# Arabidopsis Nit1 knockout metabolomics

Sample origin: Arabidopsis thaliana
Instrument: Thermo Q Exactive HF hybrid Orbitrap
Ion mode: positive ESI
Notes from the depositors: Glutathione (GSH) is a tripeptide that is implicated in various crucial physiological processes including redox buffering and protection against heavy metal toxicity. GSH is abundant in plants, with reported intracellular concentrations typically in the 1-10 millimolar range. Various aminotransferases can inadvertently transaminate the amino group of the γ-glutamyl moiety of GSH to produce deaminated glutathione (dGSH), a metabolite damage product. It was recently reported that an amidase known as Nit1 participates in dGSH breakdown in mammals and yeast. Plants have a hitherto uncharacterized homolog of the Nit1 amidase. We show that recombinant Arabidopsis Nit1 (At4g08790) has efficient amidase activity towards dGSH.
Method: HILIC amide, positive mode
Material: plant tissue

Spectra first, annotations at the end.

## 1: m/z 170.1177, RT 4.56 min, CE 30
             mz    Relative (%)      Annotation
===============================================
       170.1174              85 C9H16NO2+ (precursor)
       153.0912              22 C9H13O2+ (loss of NH3)
       152.1074               9 C9H14NO+ (loss of H2O)
       152.0708               6
       142.1228              45 C8H16NO+ (loss of CO)
       135.0805              47 C9H11O+ (loss of H2O + NH3)
       125.0962             100 C8H13O+ (loss of CH3NO)
       124.1122              47 C8H14N+ (loss of CH2O2)
       109.1014              11 C8H13+ (loss of CH3NO2)
       107.0856              87 C8H11+ (loss of CH5NO2)
       100.1121              11 C6H14N+ (loss of C3H2O2)
       100.0760               7 C5H10NO+ (loss of C4H6O)
        97.1013              98 C7H13+ (loss of C2H3NO2)
        93.0700              19 C7H9+ (loss of C2H7NO2)
        86.0601              14 C4H8NO+ (loss of C5H8O)
        83.0856              64 C6H11+ (loss of C3H5NO2)
        81.0700              11 C6H9+ (loss of C3H7NO2)
        79.0543              28 C6H7+ (loss of C3H9NO2)
        69.0336              11 C4H5O+ (loss of C5H11NO)
        67.0544              25 C5H7+ (loss of C4H9NO2)
        57.0702              11 C4H9+ (loss of C5H7NO2)
        55.0546              31 C4H7+ (loss of C5H9NO2)
## 2: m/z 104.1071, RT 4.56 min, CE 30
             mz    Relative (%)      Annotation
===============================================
       104.1071             100 C5H14NO+ (precursor)
        62.9293              10
        60.0811              27 C3H10N+ protonated trimethylamine
        58.0655               3 C3H8N+ dimethyliminium
## 3: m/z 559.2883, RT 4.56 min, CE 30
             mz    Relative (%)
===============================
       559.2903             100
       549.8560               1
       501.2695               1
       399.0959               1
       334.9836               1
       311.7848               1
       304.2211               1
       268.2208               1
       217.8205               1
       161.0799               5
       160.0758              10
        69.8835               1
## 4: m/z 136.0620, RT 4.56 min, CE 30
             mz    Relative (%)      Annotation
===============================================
       136.0619             100 C5H6N5+ (precursor)
       119.0353               2 C5H3N4+ (loss of NH3)
        94.0401               1 C4H4N3+ (loss of CH2N2)
## 5: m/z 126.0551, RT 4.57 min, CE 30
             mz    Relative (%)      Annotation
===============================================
       126.0550             100 C6H8NO2+ (precursor)
        98.0603              31 C5H8NO+ (loss of CO)
        84.0448               4 C4H6NO+ (loss of C2H2O)
        55.0545               5 C4H7+ (loss of C2HNO2)
        55.0181               8 C3H3O+ (loss of C3H5NO)
## 6: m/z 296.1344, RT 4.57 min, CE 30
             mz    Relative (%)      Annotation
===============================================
       117.0547             100 C5H9O3+ (loss of C6H13NO5)
        99.0442              50 C5H7O2+ (loss of C6H15NO6)
        71.0493              23        C4H7O+
## 7: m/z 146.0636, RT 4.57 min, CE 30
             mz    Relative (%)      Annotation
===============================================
       146.0635             100 C6H12NOS+ (precursor)
       129.0367               9 C6H9OS+ (loss of NH3)
       121.9662              10
       101.0421              57 C5H9S+ (loss of CH3NO)
        98.0603              37 C5H8NO+ (loss of CH4S)
        87.0265              44 C4H7S+ (loss of C2H5NO)
        84.0443               9 C4H6NO+ (loss of C2H6S)
        83.0498               7 C5H7O+ (loss of CH5NS)
        82.0653              56 C5H8N+ (loss of CH4OS)
        81.0336              14 C5H5O+ (loss of CH7NS)
        70.0653               9 C4H8N+ (loss of C2H4OS)
        65.0057              13 CH5OS+ (loss of C5H7N)
        61.0111              60 C2H5S+ (loss of C4H7NO)
        55.0546              69 C4H7+ (loss of C2H5NOS)
## 8: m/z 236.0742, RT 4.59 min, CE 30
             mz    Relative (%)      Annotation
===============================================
       219.0474             100 C12H11O2S+ (loss of NH3)
       141.0011              13 C6H5O2S+ (loss of C6H9N)
       115.0755              48 C6H11O2+ (loss of C6H3NS)
        87.9290               7
## 9: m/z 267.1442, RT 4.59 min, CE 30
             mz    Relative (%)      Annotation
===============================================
       145.0501              14 C6H9O4+ (loss of C5H14O3)
       127.0390              16 C6H7O3+ (loss of C5H16O4)
       109.0283               9 C6H5O2+ (loss of C5H18O5)
       105.0913               4
        97.0286              18 C5H5O2+ (loss of C6H18O5)
        87.0806             100 C5H11O+ (loss of C6H12O6)
        85.0286              61 C4H5O2+ (loss of C7H18O5)
        69.0700              21 C5H9+ (loss of C6H14O7)
        69.0336               5 C4H5O+ (loss of C7H18O6)
## 10: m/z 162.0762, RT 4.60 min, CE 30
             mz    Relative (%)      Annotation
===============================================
       162.0773               6 C6H12NO4+ (precursor)
       144.0657              59 C6H10NO3+ (loss of H2O)
       134.0601              27
       126.0551             100 C6H8NO2+ (loss of 2 H2O)
       101.0234               9 C4H5O3+ (loss of C2H7NO)
        98.0602              18 C5H8NO+ (loss of CH2O2 + H2O)
        62.0603              10 C2H8NO+ (loss of C4H4O3)
## 11: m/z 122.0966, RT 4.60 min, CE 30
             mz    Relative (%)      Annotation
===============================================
       122.0965             100 C8H12N+ (precursor)
       107.0729               1       C7H9N+•
        81.0698               1 C6H9+ (loss of C2H3N)
        79.0544               1 C6H7+ (loss of C2H5N)
## 12: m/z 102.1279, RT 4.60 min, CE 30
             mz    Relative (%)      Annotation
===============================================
       102.1279             100 C6H16N+ (precursor)
        74.0965              18 C4H12N+ (loss of C2H4)
        72.0808               3 C4H10N+ (loss of C2H6)
        58.0655               7 C3H8N+ (loss of C3H8)
        56.0498               2
## 13: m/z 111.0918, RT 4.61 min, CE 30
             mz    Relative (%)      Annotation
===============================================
       111.0918             100 C6H11N2+ (precursor)
        96.0684               3
        93.0448               1
        89.9343               1
        84.0808               1 C5H10N+ (loss of HCN)
        83.0604              12 C4H7N2+ (loss of C2H4)
        82.0527               8
        70.0653              10 C4H8N+ (loss of C2H3N)
        69.0446               1 C3H5N2+ (loss of C3H6)
        68.0496               1 C4H6N+ (loss of C2H5N)
        55.0544               1 C4H7+ (loss of C2H4N2)
## 14: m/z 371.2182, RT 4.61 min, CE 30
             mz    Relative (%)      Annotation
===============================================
       371.2206               6 C18H31N2O6+ (precursor)
       268.2640              15
       229.0820               9 C9H13N2O5+ (loss of C9H18O)
       212.0553               5 C9H10NO5+ (loss of C9H21NO)
       211.0712               4 C9H11N2O4+ (loss of C9H20O2)
       183.1382             100 C11H19O2+ (loss of C7H12N2O4)
       166.0502               7      C8H8NO3+
       165.1279              11      C11H17O+
       147.1171              19       C11H15+
       147.0766              32    C5H11N2O3+
       138.0551               8      C7H8NO2+
       130.0500              25      C5H8NO3+
       129.0657              20     C5H9N2O2+
       127.0755              11      C7H11O2+
       123.1171              17        C9H15+
       121.1010               5        C9H13+
       118.0499              21      C4H8NO3+
       102.0552               5      C4H8NO2+
       101.0710               5      C4H9N2O+
       100.0393               6      C4H6NO2+
        99.0805               4       C6H11O+
        84.0445              18       C4H6NO+
## 15: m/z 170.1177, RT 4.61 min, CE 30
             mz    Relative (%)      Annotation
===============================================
       170.1177              91 C9H16NO2+ (precursor)
       153.0910              24 C9H13O2+ (loss of NH3)
       152.1071               8 C9H14NO+ (loss of H2O)
       152.0703               6
       142.1228              44 C8H16NO+ (loss of CO)
       135.0805              44 C9H11O+ (loss of H2O + NH3)
       125.0961              97 C8H13O+ (loss of CH3NO)
       124.1122              45 C8H14N+ (loss of CH2O2)
       109.1014              12 C8H13+ (loss of CH3NO2)
       107.0856              87 C8H11+ (loss of CH5NO2)
       100.1121              12 C6H14N+ (loss of C3H2O2)
       100.0760               6 C5H10NO+ (loss of C4H6O)
        97.1013             100 C7H13+ (loss of C2H3NO2)
        93.0700              16 C7H9+ (loss of C2H7NO2)
        86.0601              13 C4H8NO+ (loss of C5H8O)
        83.0856              62 C6H11+ (loss of C3H5NO2)
        81.0700              12 C6H9+ (loss of C3H7NO2)
        79.0543              30 C6H7+ (loss of C3H9NO2)
        69.0337               9 C4H5O+ (loss of C5H11NO)
        67.0544              25 C5H7+ (loss of C4H9NO2)
        57.0702               9 C4H9+ (loss of C5H7NO2)
        55.0546              29 C4H7+ (loss of C5H9NO2)
## 16: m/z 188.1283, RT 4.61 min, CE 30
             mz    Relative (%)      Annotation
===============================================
       171.1017               3 C9H15O3+ (loss of NH3)
       170.1176             100 C9H16NO2+ (loss of H2O)
       153.0913              17 C9H13O2+ (loss of H2O + NH3)
       152.1071               7 C9H14NO+ (loss of 2 H2O)
       142.1228              21 C8H16NO+ (loss of CH2O2)
       135.0804              21 C9H11O+ (loss of 2 H2O + NH3)
       125.0962              32 C8H13O+ (loss of CH5NO2)
       124.1123              18 C8H14N+ (loss of CH2O2 + H2O)
       107.0857              22 C8H11+ (loss of CH7NO3)
        97.1013              19 C7H13+ (loss of C2H5NO3)
        93.0699               3 C7H9+ (loss of C2H9NO3)
        83.0857               9 C6H11+ (loss of C3H7NO3)
        79.0543               6 C6H7+ (loss of C3H11NO3)
        67.0544               4 C5H7+ (loss of C4H11NO3)
        55.0547               4 C4H7+ (loss of C5H11NO3)
## 17: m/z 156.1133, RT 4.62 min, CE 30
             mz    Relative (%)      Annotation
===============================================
       156.1136              17 C7H14N3O+ (precursor)
       139.0757               5
       128.1072               4
       112.0757               6 C6H10NO+ (loss of CH4N2)
       111.0917             100 C6H11N2+ (loss of CH3NO)
        84.0809              14 C5H10N+ (loss of C2H4N2O)
        83.0856               9 C6H11+ (loss of CH3N3O)
        69.0701               3
## 18: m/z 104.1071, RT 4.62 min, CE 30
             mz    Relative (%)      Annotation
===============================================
       104.1071             100 C5H14NO+ (precursor)
        62.9293               6
        60.0811              28 C3H10N+ protonated trimethylamine
        58.0654               3 C3H8N+ dimethyliminium
## 19: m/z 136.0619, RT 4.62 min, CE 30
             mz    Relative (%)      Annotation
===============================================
       136.0619             100 C5H6N5+ (precursor)
       119.0354               2 C5H3N4+ (loss of NH3)
        94.0401               1 C4H4N3+ (loss of CH2N2)
## 20: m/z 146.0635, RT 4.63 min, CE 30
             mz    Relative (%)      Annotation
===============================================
       146.0628             100 C6H12NOS+ (precursor)
       129.0373               8 C6H9OS+ (loss of NH3)
       121.9663               9
       101.0421              62 C5H9S+ (loss of CH3NO)
        98.0602              43 C5H8NO+ (loss of CH4S)
        87.0263              47 C4H7S+ (loss of C2H5NO)
        82.0651              56 C5H8N+ (loss of CH4OS)
        81.0336              15 C5H5O+ (loss of CH7NS)
        75.0265              10 C3H7S+ (loss of C3H5NO)
        70.0654               8 C4H8N+ (loss of C2H4OS)
        65.0058              15 CH5OS+ (loss of C5H7N)
        61.0110              62 C2H5S+ (loss of C4H7NO)
        55.0545              55 C4H7+ (loss of C2H5NOS)
## 21: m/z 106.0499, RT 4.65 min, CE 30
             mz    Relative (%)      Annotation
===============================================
       106.0499               4 C3H8NO3+ (precursor)
        88.0393              14 C3H6NO2+ (loss of H2O)
        64.9274              65
        60.0447             100 C2H6NO+ (loss of CH2O2)
## 22: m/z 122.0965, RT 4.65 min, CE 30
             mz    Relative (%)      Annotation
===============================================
       122.0965             100 C8H12N+ (precursor)
       119.0542               1
       107.0735               1       C7H9N+•
       105.0698               1 C8H9+ (loss of NH3)
        79.0699               1
        79.0544               1 C6H7+ (loss of C2H5N)
## 23: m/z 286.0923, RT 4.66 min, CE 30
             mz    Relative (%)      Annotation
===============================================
       286.0924              15 C12H16NO7+ (precursor)
       124.0394             100 C6H6NO2+ (loss of C6H10O5)
## 24: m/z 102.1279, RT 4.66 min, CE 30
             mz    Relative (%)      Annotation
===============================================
       102.1278             100 C6H16N+ (precursor)
        74.0965              19 C4H12N+ (loss of C2H4)
        72.0810               3 C4H10N+ (loss of C2H6)
        58.0655               9 C3H8N+ (loss of C3H8)
        56.0499               1
## 25: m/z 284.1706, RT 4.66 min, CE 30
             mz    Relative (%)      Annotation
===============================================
       271.8799               3
       202.2424               3
       174.9335               4
       145.0496              21 C6H9O4+ (loss of C5H17NO3)
       135.0470               5
       127.0391               7 C6H7O3+ (loss of C5H19NO4)
       121.1128               3
       112.0760               6
        97.0286               6 C5H5O2+ (loss of C6H21NO5)
        87.0806             100 C5H11O+ (loss of C6H15NO6)
        85.0285              39 C4H5O2+ (loss of C7H21NO5)
        70.0654               4
        69.0699               6         C5H9+

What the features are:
1 (170.1177): The ion is C9H16NO2+.
2 (104.1071): Choline, C[N+](C)(C)CCO; C5H14NO, [M]+. No standard was run. Likely class: Organonitrogen compounds.
Structure candidates for C5H14NO [M]+, most likely first: Choline, C[N+](C)(C)CCO, p=0.90; something else, p=0.10
3 (559.2883): No confident match or formula.
4 (136.0620): The ion is C5H6N5+.
5 (126.0551): The ion is C6H8NO2+. Estimated probability 1.00.
6 (296.1344): The ion is C11H22NO8+.
7 (146.0636): The ion is C6H12NOS+.
8 (236.0742): The ion is C12H14NO2S+. Estimated probability 0.92.
9 (267.1442): C11H23O7+; most likely C11H22O7 as [M+H]+. No structure assigned. Likely class: Fatty Acyls.
Structure candidates for C11H22O7 [M+H]+, most likely first: 2-(hydroxymethyl)-6-(4-hydroxypentoxy)oxane-3,4,5-triol, CC(O)CCCOC1OC(CO)C(O)C(O)C1O, p=0.15; CC(CCO)COC1OC(CO)C(O)C(O)C1O (in silico), p=0.03; something else, p=0.82
10 (162.0762): C6H12NO4+; most likely C6H11NO4 as [M+H]+. No structure assigned.
Structure candidates for C6H11NO4 [M+H]+, most likely first: 4-(2-hydroxyethylamino)-4-oxobutanoic acid, O=C(O)CCC(=O)NCCO, p=0.32; 4-(2-aminoethoxy)-4-oxobutanoic acid, NCCOC(=O)CCC(=O)O, p=0.10; something else, p=0.58
11 (122.0966): The ion is C8H12N+.
12 (102.1279): C6H16N+; most likely C6H15N as [M+H]+. No structure assigned.
Structure candidates for C6H15N [M+H]+, most likely first: Triethylamine, CCN(CC)CC, p=0.45; something else, p=0.55
13 (111.0918): The ion is C6H11N2+.
14 (371.2182): C18H31N2O6+; most likely C18H30N2O6 as [M+H]+. No structure assigned.
15 (170.1177): The ion is C9H16NO2+.
16 (188.1283): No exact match. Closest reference: Azelaic acid, O=C(O)CCCCCCCC(=O)O ([M+H]+ 189.1121), shifted by -0.9840 (+HN -O). Likely C9H17NO3, observed as [M+H]+. The formula is firmer than the structure.
17 (156.1133): C7H14N3O+; most likely C7H13N3O as [M+H]+. No structure assigned. Likely class: Carboxylic acids and derivatives.
18 (104.1071): Choline, C[N+](C)(C)CCO; C5H14NO, [M]+. No standard was run. Estimated probability 0.92.
Structure candidates for C5H14NO [M]+, most likely first: Choline, C[N+](C)(C)CCO, p=0.92; something else, p=0.08
19 (136.0619): The ion is C5H6N5+.
20 (146.0635): The ion is C6H12NOS+.
21 (106.0499): C3H8NO3+; most likely C3H7NO3 as [M+H]+. No structure assigned.
Structure candidates for C3H7NO3 [M+H]+, most likely first: SERINE, NC(CO)C(=O)O, p=0.41; something else, p=0.59
22 (122.0965): C8H12N+; most likely C8H11N as [M+H]+. No structure assigned. Likely class: Benzene and substituted derivatives. Estimated probability 0.99.
Structure candidates for C8H11N [M+H]+, most likely first: 2,5-Xylidine, Cc1ccc(C)c(N)c1, p=0.37; 3,5-Xylidine, Cc1cc(C)cc(N)c1, p=0.09; 3,4-Dimethylaniline, Cc1ccc(N)cc1C, p=0.08; 2,4-Dimethylaniline, Cc1ccc(N)c(C)c1, p=0.07; something else, p=0.39
23 (286.0923): The ion is C12H16NO7+.
Structure candidates, most likely first: N-Glucosylnicotinate, O=C(O)c1ccc[n+](C2OC(CO)C(O)C(O)C2O)c1 as [M]+, p=0.15; O=CC(O)C(O)C(O)C(O)COC(=O)c1ccncc1 as [M+H]+, p=0.07; Buchananine, O=C(OCC1OC(O)C(O)C(O)C1O)c1cccnc1 as [M+H]+, p=0.04; something else, p=0.74
24 (102.1279): C6H16N+; most likely C6H15N as [M+H]+. No structure assigned.
Structure candidates for C6H15N [M+H]+, most likely first: Triethylamine, CCN(CC)CC, p=0.45; something else, p=0.55
25 (284.1706): The ion is C11H26NO7+. Estimated probability 1.00.
